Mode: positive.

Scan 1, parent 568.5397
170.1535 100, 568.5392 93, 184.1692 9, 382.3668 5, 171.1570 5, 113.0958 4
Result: Ion C34H70N3O3+; neutral C34H69N3O3, RDBE 2; structure open. Eluted at 8.3 min.
Peak assignments: 113.0958: C7H13O+; 170.1535: C10H20NO+; 184.1692: C11H22NO+; 382.3668: C24H48NO2+; 568.5392: precursor

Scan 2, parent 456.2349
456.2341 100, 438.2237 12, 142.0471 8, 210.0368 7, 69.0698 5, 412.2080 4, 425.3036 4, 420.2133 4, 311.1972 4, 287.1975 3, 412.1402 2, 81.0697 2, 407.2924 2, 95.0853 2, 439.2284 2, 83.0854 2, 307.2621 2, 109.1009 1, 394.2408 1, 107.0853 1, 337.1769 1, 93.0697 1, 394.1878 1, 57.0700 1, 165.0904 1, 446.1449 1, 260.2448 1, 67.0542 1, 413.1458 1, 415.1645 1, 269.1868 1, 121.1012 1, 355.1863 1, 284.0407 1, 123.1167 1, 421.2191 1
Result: Likely formula C24H35NO6 ([M+Na]+, ion C24H35NNaO6+). Eluted at 8.1 min.
Peak assignments: 57.0700: C4H9+; 67.0542: C5H7+; 69.0698: C5H9+; 81.0697: C6H9+; 83.0854: C6H11+; 93.0697: C7H9+; 95.0853: C7H11+; 107.0853: C8H11+; 109.1009: C8H13+; 121.1012: C9H13+; 123.1167: C9H15+; 142.0471: C4H9NNaO3+; 165.0904: C10H13O2+; 210.0368: C7H9NNaO5+; 269.1868: C17H26NaO+; 287.1975: C17H28NaO2+; 311.1972: C19H28NaO2+; 337.1769: C20H26NaO3+; 355.1863: C20H28NaO4+; 412.2080: C22H31NNaO5+; 438.2237: C24H33NNaO5+; 456.2341: precursor

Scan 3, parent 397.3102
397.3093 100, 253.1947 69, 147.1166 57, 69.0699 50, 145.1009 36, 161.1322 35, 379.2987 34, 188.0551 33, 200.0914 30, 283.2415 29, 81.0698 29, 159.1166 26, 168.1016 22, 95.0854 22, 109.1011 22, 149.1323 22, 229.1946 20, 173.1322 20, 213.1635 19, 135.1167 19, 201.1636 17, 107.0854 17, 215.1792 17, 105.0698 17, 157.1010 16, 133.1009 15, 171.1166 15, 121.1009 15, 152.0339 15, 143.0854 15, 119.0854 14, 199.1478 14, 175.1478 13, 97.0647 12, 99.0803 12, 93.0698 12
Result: Composition C27H41O2+; not identified further. Eluted at 8.2 min.
Peak assignments: 69.0699: C5H9+; 81.0698: C6H9+; 93.0698: C7H9+; 95.0854: C7H11+; 97.0647: C6H9O+; 99.0803: C6H11O+; 105.0698: C8H9+; 107.0854: C8H11+; 109.1011: C8H13+; 119.0854: C9H11+; 121.1009: C9H13+; 133.1009: C10H13+; 135.1167: C10H15+; 143.0854: C11H11+; 145.1009: C11H13+; 147.1166: C11H15+; 149.1323: C11H17+; 157.1010: C12H13+; 159.1166: C12H15+; 161.1322: C12H17+; 171.1166: C13H15+; 173.1322: C13H17+; 175.1478: C13H19+; 199.1478: C15H19+; 201.1636: C15H21+; 213.1635: C16H21+; 215.1792: C16H23+; 229.1946: C17H25+; 253.1947: C19H25+; 283.2415: C21H31+; 379.2987: C27H39O+; 397.3093: precursor

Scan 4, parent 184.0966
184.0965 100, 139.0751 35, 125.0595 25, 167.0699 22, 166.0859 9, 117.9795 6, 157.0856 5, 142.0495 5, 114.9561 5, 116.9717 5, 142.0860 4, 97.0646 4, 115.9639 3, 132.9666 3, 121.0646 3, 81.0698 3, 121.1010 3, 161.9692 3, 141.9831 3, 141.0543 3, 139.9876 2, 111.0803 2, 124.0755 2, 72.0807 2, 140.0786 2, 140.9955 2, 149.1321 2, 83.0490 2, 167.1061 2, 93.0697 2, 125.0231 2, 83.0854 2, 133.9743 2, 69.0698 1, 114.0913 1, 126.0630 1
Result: Composition C9H14NO3+; not identified further. Eluted at 8.0 min.
Peak assignments: 69.0698: C5H9+; 72.0807: C4H10N+; 81.0698: C6H9+; 83.0490: C5H7O+; 83.0854: C6H11+; 93.0697: C7H9+; 97.0646: C6H9O+; 111.0803: C7H11O+; 114.0913: C6H12NO+; 121.0646: C8H9O+; 124.0755: C7H10NO+; 125.0231: C6H5O3+; 125.0595: C7H9O2+; 139.0751: C8H11O2+; 141.0543: C7H9O3+; 142.0495: C6H8NO3+; 142.0860: C7H12NO2+; 157.0856: C8H13O3+; 166.0859: C9H12NO2+; 167.0699: C9H11O3+; 184.0965: precursor

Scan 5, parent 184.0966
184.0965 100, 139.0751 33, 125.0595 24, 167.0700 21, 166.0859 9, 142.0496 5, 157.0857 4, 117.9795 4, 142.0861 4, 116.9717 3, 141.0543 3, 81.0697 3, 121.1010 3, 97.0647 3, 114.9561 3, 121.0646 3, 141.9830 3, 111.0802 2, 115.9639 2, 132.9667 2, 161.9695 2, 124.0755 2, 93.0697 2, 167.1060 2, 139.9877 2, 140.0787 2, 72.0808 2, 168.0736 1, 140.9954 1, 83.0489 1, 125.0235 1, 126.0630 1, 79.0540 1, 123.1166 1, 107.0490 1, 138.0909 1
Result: Likely formula C9H13NO3 ([M+H]+, ion C9H14NO3+). Eluted at 8.2 min.
Chance of each structure for C9H13NO3 [M+H]+: 3-Aipta, CC(=O)C1=C(O)C(C(C)C)NC1=O 0.15; none of these 0.85
Peak assignments: 72.0808: C4H10N+; 81.0697: C6H9+; 93.0697: C7H9+; 97.0647: C6H9O+; 111.0802: C7H11O+; 121.0646: C8H9O+; 124.0755: C7H10NO+; 125.0595: C7H9O2+; 139.0751: C8H11O2+; 141.0543: C7H9O3+; 142.0496: C6H8NO3+; 142.0861: C7H12NO2+; 157.0857: C8H13O3+; 166.0859: C9H12NO2+; 167.0700: C9H11O3+; 184.0965: precursor

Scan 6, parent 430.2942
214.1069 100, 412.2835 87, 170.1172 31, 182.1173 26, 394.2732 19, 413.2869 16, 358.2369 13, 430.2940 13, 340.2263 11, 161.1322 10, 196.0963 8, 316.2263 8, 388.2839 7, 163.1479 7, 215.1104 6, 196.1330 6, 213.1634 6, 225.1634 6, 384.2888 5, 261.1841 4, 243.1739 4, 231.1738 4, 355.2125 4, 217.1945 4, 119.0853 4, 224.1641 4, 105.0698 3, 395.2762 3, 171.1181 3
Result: [M+H]+ of C26H39NO4; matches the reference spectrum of CCC(C)c1c(O)c(C(=O)C2C3C(C)CC(C)CC3C=CC2C2(C)OC2C)c(O)n1C. Eluted at 8.3 min.
Peak assignments: 105.0698: C8H9+; 119.0853: C9H11+; 161.1322: C12H17+; 163.1479: C12H19+; 170.1172: C9H16NO2+ from *c1c(O)c(C(C)CC)n(C)c1O; 182.1173: C10H16NO2+; 196.0963: C10H14NO3+ from *C(=O)c1c(O)c(C(C)CC)n(C)c1O; 196.1330: C11H18NO2+; 213.1634: C16H21+; 214.1069: C10H16NO4+; 217.1945: C16H25+; 224.1641: C13H22NO2+; 225.1634: C17H21+; 231.1738: C16H23O+; 243.1739: C17H23O+; 261.1841: C17H25O2+ from *C(=O)C1C2C(C)CC(C)CC2C=CC1C1(C)OC1C; 316.2263: C20H30NO2+; 340.2263: C22H30NO2+; 358.2369: C22H32NO3+ from *C1C=CC2CC(C)CC(C)C2C1C(=O)c1c(O)c(C(C)CC)n(C)c1O; 384.2888: C25H38NO2+; 388.2839: C24H38NO3+; 394.2732: C26H36NO2+; 412.2835: C26H38NO3+; 430.2940: precursor

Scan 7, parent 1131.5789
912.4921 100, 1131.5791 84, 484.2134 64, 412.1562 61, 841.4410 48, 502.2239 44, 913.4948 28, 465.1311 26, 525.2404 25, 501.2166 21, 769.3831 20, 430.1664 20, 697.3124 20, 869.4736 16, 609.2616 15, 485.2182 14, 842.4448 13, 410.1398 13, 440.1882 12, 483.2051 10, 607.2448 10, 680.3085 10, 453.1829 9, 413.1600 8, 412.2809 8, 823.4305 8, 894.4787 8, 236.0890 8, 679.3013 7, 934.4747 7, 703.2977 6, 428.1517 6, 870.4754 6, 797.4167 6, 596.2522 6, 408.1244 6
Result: Unknown. Eluted at 8.0 min.

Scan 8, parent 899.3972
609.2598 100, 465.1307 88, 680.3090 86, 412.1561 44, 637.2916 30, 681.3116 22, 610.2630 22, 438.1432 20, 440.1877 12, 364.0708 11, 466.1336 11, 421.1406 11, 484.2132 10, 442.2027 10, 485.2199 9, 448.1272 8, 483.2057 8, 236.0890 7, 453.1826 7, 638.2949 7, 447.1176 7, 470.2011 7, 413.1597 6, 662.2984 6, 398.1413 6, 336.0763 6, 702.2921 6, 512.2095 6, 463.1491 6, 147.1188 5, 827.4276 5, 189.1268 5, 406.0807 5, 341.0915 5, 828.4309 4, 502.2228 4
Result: Not annotated. Eluted at 8.0 min.

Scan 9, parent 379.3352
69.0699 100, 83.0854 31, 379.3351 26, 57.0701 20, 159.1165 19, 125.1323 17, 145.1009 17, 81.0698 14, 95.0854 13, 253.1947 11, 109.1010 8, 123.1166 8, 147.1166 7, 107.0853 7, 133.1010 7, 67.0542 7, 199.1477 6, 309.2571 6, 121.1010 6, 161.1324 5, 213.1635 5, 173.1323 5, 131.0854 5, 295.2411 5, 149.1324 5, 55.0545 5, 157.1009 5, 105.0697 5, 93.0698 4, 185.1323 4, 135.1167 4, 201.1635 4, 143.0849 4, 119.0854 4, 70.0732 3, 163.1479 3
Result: Composition C28H43+; not identified further. Class: Steroids and steroid derivatives. Eluted at 8.2 min.
Chance of each structure: Ergosterol, CC(C)C(C)C=CC(C)C1CCC2C3=CC=C4CC(O)CCC4(C)C3CCC21C as [M+H-H2O]+ 0.26; CC(C)C(C)C=CC(C)C1CCC2C3C(O)C=C4CC(O)CCC4(C)C3CCC12C as [M+H-2H2O]+ 0.08; CC1=C(C=CC2=CCCC3(C)C2CCC3C(C)C=CC(C)C(C)C)CC(O)CC1 as [M+H-H2O]+ 0.04; ergosta-7,22-diene-3beta,6beta-diol, CC(C)C(C)C=CC(C)C1CCC2C3=CC(O)C4CC(O)CCC4(C)C3CCC21C as [M+H-2H2O]+ 0.03; none of these 0.59
Peak assignments: 55.0545: C4H7+; 57.0701: C4H9+; 67.0542: C5H7+; 69.0699: C5H9+; 81.0698: C6H9+; 83.0854: C6H11+; 93.0698: C7H9+; 95.0854: C7H11+; 105.0697: C8H9+; 107.0853: C8H11+; 109.1010: C8H13+; 121.1010: C9H13+; 123.1166: C9H15+; 125.1323: C9H17+; 131.0854: C10H11+; 133.1010: C10H13+; 135.1167: C10H15+; 145.1009: C11H13+; 147.1166: C11H15+; 149.1324: C11H17+; 157.1009: C12H13+; 159.1165: C12H15+; 161.1324: C12H17+; 173.1323: C13H17+; 185.1323: C14H17+; 199.1477: C15H19+; 213.1635: C16H21+; 253.1947: C19H25+; 295.2411: C22H31+; 309.2571: C23H33+; 379.3351: precursor

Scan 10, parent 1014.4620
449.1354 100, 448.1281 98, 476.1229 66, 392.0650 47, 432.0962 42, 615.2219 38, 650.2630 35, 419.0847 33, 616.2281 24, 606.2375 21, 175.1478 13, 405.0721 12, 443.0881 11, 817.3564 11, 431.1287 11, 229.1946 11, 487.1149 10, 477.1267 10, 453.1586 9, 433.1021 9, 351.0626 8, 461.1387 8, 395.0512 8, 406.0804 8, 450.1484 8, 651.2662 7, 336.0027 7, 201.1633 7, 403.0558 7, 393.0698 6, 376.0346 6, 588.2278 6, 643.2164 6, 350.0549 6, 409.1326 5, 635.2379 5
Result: No confident match or formula. Eluted at 8.2 min.

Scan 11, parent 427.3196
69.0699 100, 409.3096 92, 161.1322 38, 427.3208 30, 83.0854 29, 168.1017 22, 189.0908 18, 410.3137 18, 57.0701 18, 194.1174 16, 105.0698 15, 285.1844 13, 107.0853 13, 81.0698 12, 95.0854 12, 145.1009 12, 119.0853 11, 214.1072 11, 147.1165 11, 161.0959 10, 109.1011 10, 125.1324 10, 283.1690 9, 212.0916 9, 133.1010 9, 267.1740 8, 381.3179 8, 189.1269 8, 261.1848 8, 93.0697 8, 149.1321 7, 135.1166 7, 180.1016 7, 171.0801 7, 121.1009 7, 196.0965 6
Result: Composition C28H43O3+; not identified further. Class: Steroids and steroid derivatives. Eluted at 8.2 min.
Peak assignments: 57.0701: C4H9+; 69.0699: C5H9+; 81.0698: C6H9+; 83.0854: C6H11+; 93.0697: C7H9+; 95.0854: C7H11+; 105.0698: C8H9+; 107.0853: C8H11+; 109.1011: C8H13+; 119.0853: C9H11+; 121.1009: C9H13+; 125.1324: C9H17+; 133.1010: C10H13+; 135.1166: C10H15+; 145.1009: C11H13+; 147.1165: C11H15+; 149.1321: C11H17+; 161.0959: C11H13O+; 161.1322: C12H17+; 171.0801: C12H11O+; 189.0908: C12H13O2+; 189.1269: C13H17O+; 261.1848: C17H25O2+; 267.1740: C19H23O+; 283.1690: C19H23O2+; 285.1844: C19H25O2+; 409.3096: C28H41O2+; 427.3208: precursor

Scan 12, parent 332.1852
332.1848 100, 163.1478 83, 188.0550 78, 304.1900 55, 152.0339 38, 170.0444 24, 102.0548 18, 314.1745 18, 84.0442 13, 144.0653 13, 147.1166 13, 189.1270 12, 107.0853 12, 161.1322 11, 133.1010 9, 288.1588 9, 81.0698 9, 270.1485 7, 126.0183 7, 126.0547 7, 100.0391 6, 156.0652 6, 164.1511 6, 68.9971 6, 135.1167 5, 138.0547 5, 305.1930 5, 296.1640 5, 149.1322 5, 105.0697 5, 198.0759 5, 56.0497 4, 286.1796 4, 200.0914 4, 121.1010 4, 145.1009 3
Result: Composition C19H26NO4+; not identified further. Eluted at 8.2 min.
Peak assignments: 56.0497: C3H6N+; 68.9971: C3HO2+; 81.0698: C6H9+; 84.0442: C4H6NO+; 100.0391: C4H6NO2+; 102.0548: C4H8NO2+; 105.0697: C8H9+; 107.0853: C8H11+; 121.1010: C9H13+; 126.0183: C5H4NO3+; 126.0547: C6H8NO2+; 133.1010: C10H13+; 135.1167: C10H15+; 138.0547: C7H8NO2+; 144.0653: C6H10NO3+; 147.1166: C11H15+; 149.1322: C11H17+; 152.0339: C7H6NO3+; 156.0652: C7H10NO3+; 161.1322: C12H17+; 163.1478: C12H19+; 170.0444: C7H8NO4+; 189.1270: C13H17O+; 198.0759: C9H12NO4+; 200.0914: C9H14NO4+; 270.1485: C17H20NO2+; 286.1796: C18H24NO2+; 288.1588: C17H22NO3+; 296.1640: C19H22NO2+; 304.1900: C18H26NO3+; 314.1745: C19H24NO3+; 332.1848: precursor

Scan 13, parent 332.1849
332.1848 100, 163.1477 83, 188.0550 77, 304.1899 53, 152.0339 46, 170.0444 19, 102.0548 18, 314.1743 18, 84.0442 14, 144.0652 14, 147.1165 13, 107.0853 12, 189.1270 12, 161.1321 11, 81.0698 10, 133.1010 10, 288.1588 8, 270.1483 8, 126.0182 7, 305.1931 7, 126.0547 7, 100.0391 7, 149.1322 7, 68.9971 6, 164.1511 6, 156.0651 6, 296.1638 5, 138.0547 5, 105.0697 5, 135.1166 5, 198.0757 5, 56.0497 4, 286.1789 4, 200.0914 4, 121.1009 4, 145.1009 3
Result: Composition C19H26NO4+; not identified further. Eluted at 8.1 min.
Peak assignments: 56.0497: C3H6N+; 68.9971: C3HO2+; 81.0698: C6H9+; 84.0442: C4H6NO+; 100.0391: C4H6NO2+; 102.0548: C4H8NO2+; 105.0697: C8H9+; 107.0853: C8H11+; 121.1009: C9H13+; 126.0182: C5H4NO3+; 126.0547: C6H8NO2+; 133.1010: C10H13+; 135.1166: C10H15+; 138.0547: C7H8NO2+; 144.0652: C6H10NO3+; 145.1009: C11H13+; 147.1165: C11H15+; 149.1322: C11H17+; 152.0339: C7H6NO3+; 156.0651: C7H10NO3+; 161.1321: C12H17+; 163.1477: C12H19+; 170.0444: C7H8NO4+; 189.1270: C13H17O+; 198.0757: C9H12NO4+; 200.0914: C9H14NO4+; 270.1483: C17H20NO2+; 286.1789: C18H24NO2+; 288.1588: C17H22NO3+; 296.1638: C19H22NO2+; 304.1899: C18H26NO3+; 314.1743: C19H24NO3+; 332.1848: precursor

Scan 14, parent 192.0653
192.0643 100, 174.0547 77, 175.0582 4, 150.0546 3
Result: Composition C10H10NO3+; not identified further. Eluted at 8.2 min.
Peak assignments: 174.0547: C10H8NO2+; 192.0643: precursor

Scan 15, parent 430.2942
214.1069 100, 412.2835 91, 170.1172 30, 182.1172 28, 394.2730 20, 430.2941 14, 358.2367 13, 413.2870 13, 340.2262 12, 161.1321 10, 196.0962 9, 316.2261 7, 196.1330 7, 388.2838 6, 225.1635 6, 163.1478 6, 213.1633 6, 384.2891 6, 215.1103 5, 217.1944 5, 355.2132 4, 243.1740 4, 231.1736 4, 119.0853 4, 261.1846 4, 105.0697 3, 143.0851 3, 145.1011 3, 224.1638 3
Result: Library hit: CCC(C)c1c(O)c(C(=O)C2C3C(C)CC(C)CC3C=CC2C2(C)OC2C)c(O)n1C; C26H39NO4; [M+H]+. Eluted at 8.1 min.
Peak assignments: 105.0697: C8H9+; 119.0853: C9H11+; 143.0851: C11H11+; 145.1011: C11H13+; 161.1321: C12H17+; 163.1478: C12H19+; 170.1172: C9H16NO2+ from *c1c(O)c(C(C)CC)n(C)c1O; 182.1172: C10H16NO2+; 196.0962: C10H14NO3+ from *C(=O)c1c(O)c(C(C)CC)n(C)c1O; 196.1330: C11H18NO2+; 213.1633: C16H21+; 214.1069: C10H16NO4+; 217.1944: C16H25+; 224.1638: C13H22NO2+; 225.1635: C17H21+; 231.1736: C16H23O+; 243.1740: C17H23O+; 261.1846: C17H25O2+ from *C(=O)C1C2C(C)CC(C)CC2C=CC1C1(C)OC1C; 316.2261: C20H30NO2+; 340.2262: C22H30NO2+; 358.2367: C22H32NO3+ from *C1C=CC2CC(C)CC(C)C2C1C(=O)c1c(O)c(C(C)CC)n(C)c1O; 384.2891: C25H38NO2+; 388.2838: C24H38NO3+; 394.2730: C26H36NO2+; 412.2835: C26H38NO3+; 430.2941: precursor

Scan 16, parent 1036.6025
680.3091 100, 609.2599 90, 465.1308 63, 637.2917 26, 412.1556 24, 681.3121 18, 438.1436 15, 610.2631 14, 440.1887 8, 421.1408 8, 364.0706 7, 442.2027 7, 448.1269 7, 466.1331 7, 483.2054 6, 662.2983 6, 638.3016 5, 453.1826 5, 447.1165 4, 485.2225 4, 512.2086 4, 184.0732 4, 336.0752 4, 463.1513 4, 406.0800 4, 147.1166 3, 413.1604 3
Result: No confident match or formula. Eluted at 8.0 min.

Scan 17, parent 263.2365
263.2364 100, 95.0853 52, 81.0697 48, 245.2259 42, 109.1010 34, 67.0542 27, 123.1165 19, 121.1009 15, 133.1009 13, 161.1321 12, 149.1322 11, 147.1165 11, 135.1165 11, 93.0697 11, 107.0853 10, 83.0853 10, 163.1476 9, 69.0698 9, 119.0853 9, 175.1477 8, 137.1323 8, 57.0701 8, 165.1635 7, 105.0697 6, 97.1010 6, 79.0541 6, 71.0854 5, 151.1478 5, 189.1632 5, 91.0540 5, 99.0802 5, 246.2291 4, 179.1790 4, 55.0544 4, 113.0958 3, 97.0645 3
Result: Composition C18H31O+; not identified further. Class: Fatty Acyls. Eluted at 8.1 min.
Peak assignments: 55.0544: C4H7+; 57.0701: C4H9+; 67.0542: C5H7+; 69.0698: C5H9+; 71.0854: C5H11+; 79.0541: C6H7+; 81.0697: C6H9+; 83.0853: C6H11+; 91.0540: C7H7+; 93.0697: C7H9+; 95.0853: C7H11+; 97.0645: C6H9O+; 97.1010: C7H13+; 99.0802: C6H11O+; 105.0697: C8H9+; 107.0853: C8H11+; 109.1010: C8H13+; 113.0958: C7H13O+; 119.0853: C9H11+; 121.1009: C9H13+; 123.1165: C9H15+; 133.1009: C10H13+; 135.1165: C10H15+; 137.1323: C10H17+; 147.1165: C11H15+; 149.1322: C11H17+; 151.1478: C11H19+; 161.1321: C12H17+; 163.1476: C12H19+; 165.1635: C12H21+; 175.1477: C13H19+; 179.1790: C13H23+; 189.1632: C14H21+; 245.2259: C18H29+; 263.2364: precursor

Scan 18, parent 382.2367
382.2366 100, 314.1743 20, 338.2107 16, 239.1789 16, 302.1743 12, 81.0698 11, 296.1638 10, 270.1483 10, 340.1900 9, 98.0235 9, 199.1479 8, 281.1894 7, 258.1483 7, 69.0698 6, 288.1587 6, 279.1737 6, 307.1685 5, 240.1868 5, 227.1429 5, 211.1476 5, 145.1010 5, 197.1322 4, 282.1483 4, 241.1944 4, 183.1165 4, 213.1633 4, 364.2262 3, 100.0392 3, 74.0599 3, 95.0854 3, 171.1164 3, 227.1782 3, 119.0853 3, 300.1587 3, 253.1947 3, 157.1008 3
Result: Composition C24H32NO3+; not identified further. Eluted at 8.1 min.
Chance of each structure for C24H33NO4 [M+H-H2O]+: Altersetin, CC=CC=CC1C=CC2CC(C)CCC2C1(C)C(O)=C1C(=O)NC(C(C)O)C1=O 0.30; none of these 0.70
Peak assignments: 69.0698: C5H9+; 74.0599: C3H8NO+; 81.0698: C6H9+; 95.0854: C7H11+; 98.0235: C4H4NO2+; 100.0392: C4H6NO2+; 119.0853: C9H11+; 145.1010: C11H13+; 157.1008: C12H13+; 171.1164: C13H15+; 183.1165: C14H15+; 197.1322: C15H17+; 199.1479: C15H19+; 211.1476: C16H19+; 213.1633: C16H21+; 227.1429: C16H19O+; 227.1782: C17H23+; 239.1789: C18H23+; 240.1868: C18H24+•; 241.1944: C18H25+; 253.1947: C19H25+; 258.1483: C16H20NO2+; 270.1483: C17H20NO2+; 279.1737: C20H23O+; 281.1894: C20H25O+; 282.1483: C18H20NO2+; 288.1587: C17H22NO3+; 296.1638: C19H22NO2+; 300.1587: C18H22NO3+; 302.1743: C18H24NO3+; 307.1685: C21H23O2+; 314.1743: C19H24NO3+; 338.2107: C22H28NO2+; 340.1900: C21H26NO3+; 364.2262: C24H30NO2+; 382.2366: precursor

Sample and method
Organism: Alternaria
Instrument: Q Exactive
This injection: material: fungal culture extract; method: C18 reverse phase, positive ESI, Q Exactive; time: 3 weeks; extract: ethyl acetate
Data set: Chemical and Genetic Fungal Diversity
Keywords: LCMS, ALTERNARIA
